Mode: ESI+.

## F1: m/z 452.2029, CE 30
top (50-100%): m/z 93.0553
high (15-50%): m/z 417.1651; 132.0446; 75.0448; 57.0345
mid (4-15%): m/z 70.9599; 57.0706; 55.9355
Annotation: C21H30N3O8+; most likely C21H26N2O8 as [M+NH4]+. No structure assigned. RT = 44.4 min.
Ranked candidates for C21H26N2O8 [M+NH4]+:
  O=C(Nc1ccc(Cc2ccc(NC(=O)OCC(O)CO)cc2)cc1)OCC(O)CO (in silico) 21%
  O=C(Nc1ccc(Cc2ccc(NC(=O)OC(CO)CO)cc2)cc1)OC(CO)CO 6%
  not listed 73%
Peaks:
  57.0345 = C3H5O+
  57.0706 = C4H9+
  75.0448 = C3H7O2+
  93.0553 = C3H9O3+
  132.0446 = C8H6NO+

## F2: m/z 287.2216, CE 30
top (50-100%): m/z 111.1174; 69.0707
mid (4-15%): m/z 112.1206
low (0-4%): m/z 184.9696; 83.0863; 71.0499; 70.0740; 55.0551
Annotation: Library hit: 2,2,4-Trimethyl-1,3-pentadienol diisobutyrate; C16H30O4; [M+H]+; CC(C)C(=O)OCC(C)(C)C(OC(=O)C(C)C)C(C)C. Isomers are not excluded. RT = 44.5 min.
Peaks:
  55.0551 = C4H7+
  69.0707 = C5H9+
  71.0499 = C4H7O+ (piece *C(=O)C(C)C)
  111.1174 = C8H15+ (C8H16O4 lost)

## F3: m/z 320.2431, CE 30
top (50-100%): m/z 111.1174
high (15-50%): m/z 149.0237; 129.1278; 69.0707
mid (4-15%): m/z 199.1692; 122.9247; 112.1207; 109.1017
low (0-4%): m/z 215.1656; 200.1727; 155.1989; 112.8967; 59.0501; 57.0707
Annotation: C16H34NO5+; most likely C16H30O5 as [M+NH4]+. No structure assigned. RT = 44.5 min.
Peaks:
  69.0707 = C5H9+
  109.1017 = C8H13+
  111.1174 = C8H15+
  129.1278 = C8H17O+ (C8H17NO4 lost)
  199.1692 = C12H23O2+ (C4H11NO3 lost)

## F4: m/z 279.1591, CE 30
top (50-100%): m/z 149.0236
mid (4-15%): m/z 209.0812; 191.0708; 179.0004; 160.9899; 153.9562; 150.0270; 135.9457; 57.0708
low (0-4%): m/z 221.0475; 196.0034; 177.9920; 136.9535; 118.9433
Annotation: C16H23O4+; most likely C16H22O4 as [M+H]+. No structure assigned. Class: Benzene and substituted derivatives. RT = 44.5 min.
Ranked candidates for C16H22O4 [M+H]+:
  Dibutyl phthalate, CCCCOC(=O)c1ccccc1C(=O)OCCCC 30%
  Diisobutyl phthalate, CC(C)COC(=O)c1ccccc1C(=O)OCC(C)C 9%
  not listed 61%
Peaks:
  57.0708 = C4H9+
  149.0236 = C8H5O3+ (C8H18O lost)
  191.0708 = C11H11O3+ (C5H12O lost)
  209.0812 = C11H13O4+ (C5H10 lost)

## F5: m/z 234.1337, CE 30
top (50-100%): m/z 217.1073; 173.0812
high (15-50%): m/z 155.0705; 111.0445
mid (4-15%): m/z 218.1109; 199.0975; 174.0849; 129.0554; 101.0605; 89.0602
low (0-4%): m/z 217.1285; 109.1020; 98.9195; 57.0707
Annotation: Composition C10H20NO5+; not identified further. RT = 44.6 min.
Peaks:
  89.0602 = C4H9O2+ (C6H11NO3 lost)
  101.0605 = C5H9O2+ (C5H11NO3 lost)
  111.0445 = C6H7O2+ (C4H13NO3 lost)
  129.0554 = C6H9O3+ (C4H11NO2 lost)
  155.0705 = C8H11O3+ (C2H9NO2 lost)
  173.0812 = C8H13O4+ (C2H7NO lost)
  199.0975 = C10H15O4+ (H2O + NH3 lost)
  217.1073 = C10H17O5+ (NH3 lost)

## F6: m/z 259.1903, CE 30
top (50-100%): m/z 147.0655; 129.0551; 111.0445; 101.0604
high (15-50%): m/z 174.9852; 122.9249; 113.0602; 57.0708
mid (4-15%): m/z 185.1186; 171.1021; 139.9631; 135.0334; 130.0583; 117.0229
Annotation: C14H27O4+; most likely C14H26O4 as [M+H]+. No structure assigned. RT = 44.7 min.
Ranked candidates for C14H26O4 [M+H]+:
  Diisobutyl adipate, CC(C)COC(=O)CCCCC(=O)OCC(C)C 49%
  dibutyladipate, CCCCOC(=O)CCCCC(=O)OCCCC 13%
  not listed 38%
Peaks:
  57.0708 = C4H9+
  101.0604 = C5H9O2+ (C9H18O2 lost)
  111.0445 = C6H7O2+ (C8H20O2 lost)
  113.0602 = C6H9O2+ (C8H18O2 lost)
  129.0551 = C6H9O3+ (C8H18O lost)
  147.0655 = C6H11O4+ (C8H16 lost)
  171.1021 = C9H15O3+ (C5H12O lost)
  185.1186 = C10H17O3+ (C4H10O lost)

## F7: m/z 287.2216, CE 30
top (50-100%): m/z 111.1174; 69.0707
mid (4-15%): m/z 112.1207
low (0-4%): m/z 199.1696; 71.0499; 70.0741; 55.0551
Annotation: C16H30O4, seen as [M+H]+. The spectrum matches 2,2,4-Trimethyl-1,3-pentadienol diisobutyrate, CC(C)C(=O)OCC(C)(C)C(OC(=O)C(C)C)C(C)C (MSI level 2). A positional isomer or stereoisomer could give the same spectrum. RT = 44.8 min.
Peaks:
  55.0551 = C4H7+
  69.0707 = C5H9+
  71.0499 = C4H7O+ (piece *C(=O)C(C)C)
  111.1174 = C8H15+ (C8H16O4 lost)

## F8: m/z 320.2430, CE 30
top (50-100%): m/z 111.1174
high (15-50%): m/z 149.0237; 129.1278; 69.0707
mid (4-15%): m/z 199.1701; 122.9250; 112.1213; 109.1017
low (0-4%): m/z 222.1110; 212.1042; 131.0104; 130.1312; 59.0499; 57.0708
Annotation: C16H34NO5+; most likely C16H30O5 as [M+NH4]+. No structure assigned. RT = 44.8 min.
Peaks:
  69.0707 = C5H9+
  109.1017 = C8H13+
  111.1174 = C8H15+
  129.1278 = C8H17O+ (C8H17NO4 lost)
  199.1701 = C12H23O2+ (C4H11NO3 lost)

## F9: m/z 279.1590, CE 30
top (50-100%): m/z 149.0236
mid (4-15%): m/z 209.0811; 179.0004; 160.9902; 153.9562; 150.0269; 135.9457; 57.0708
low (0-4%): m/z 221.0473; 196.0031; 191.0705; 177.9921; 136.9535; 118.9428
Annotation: C16H23O4+; most likely C16H22O4 as [M+H]+. No structure assigned. RT = 44.8 min.
Ranked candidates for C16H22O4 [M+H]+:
  Dibutyl phthalate, CCCCOC(=O)c1ccccc1C(=O)OCCCC 30%
  Diisobutyl phthalate, CC(C)COC(=O)c1ccccc1C(=O)OCC(C)C 9%
  not listed 61%
Peaks:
  57.0708 = C4H9+
  149.0236 = C8H5O3+ (C8H18O lost)
  209.0811 = C11H13O4+ (C5H10 lost)

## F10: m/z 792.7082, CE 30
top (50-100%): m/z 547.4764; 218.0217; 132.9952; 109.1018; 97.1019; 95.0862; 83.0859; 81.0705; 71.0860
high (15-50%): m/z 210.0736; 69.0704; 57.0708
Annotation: Tentative composition C49H94NO6+. RT = 44.9 min.
Peaks:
  57.0708 = C4H9+
  69.0704 = C5H9+
  71.0860 = C5H11+
  81.0705 = C6H9+
  83.0859 = C6H11+
  95.0862 = C7H11+
  97.1019 = C7H13+
  109.1018 = C8H13+

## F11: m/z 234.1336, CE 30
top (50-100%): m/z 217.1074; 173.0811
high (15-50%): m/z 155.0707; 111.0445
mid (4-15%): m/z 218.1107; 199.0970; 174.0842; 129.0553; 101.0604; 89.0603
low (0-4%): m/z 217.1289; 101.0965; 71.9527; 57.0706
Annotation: Composition C10H20NO5+; not identified further. RT = 45.0 min.
Peaks:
  89.0603 = C4H9O2+ (C6H11NO3 lost)
  101.0604 = C5H9O2+ (C5H11NO3 lost)
  111.0445 = C6H7O2+ (C4H13NO3 lost)
  129.0553 = C6H9O3+ (C4H11NO2 lost)
  155.0707 = C8H11O3+ (C2H9NO2 lost)
  173.0811 = C8H13O4+ (C2H7NO lost)
  199.0970 = C10H15O4+ (H2O + NH3 lost)
  217.1074 = C10H17O5+ (NH3 lost)

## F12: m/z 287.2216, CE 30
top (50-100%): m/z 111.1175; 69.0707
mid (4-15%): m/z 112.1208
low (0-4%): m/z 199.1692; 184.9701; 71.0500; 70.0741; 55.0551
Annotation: Putatively 2,2,4-Trimethyl-1,3-pentadienol diisobutyrate (C16H30O4, [M+H]+): CC(C)C(=O)OCC(C)(C)C(OC(=O)C(C)C)C(C)C Regioisomers cannot be ruled out by MS2. RT = 45.1 min.
Peaks:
  55.0551 = C4H7+
  69.0707 = C5H9+
  71.0500 = C4H7O+ (piece *C(=O)C(C)C)
  111.1175 = C8H15+ (C8H16O4 lost)

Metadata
Species named by the depositors: Reticulitermes speratus
Acquired on: Q Exactive
Sample metadata: isolate: SMC_MT552; tissue: Soldier midgut content; organism: Reticulitermes speratus
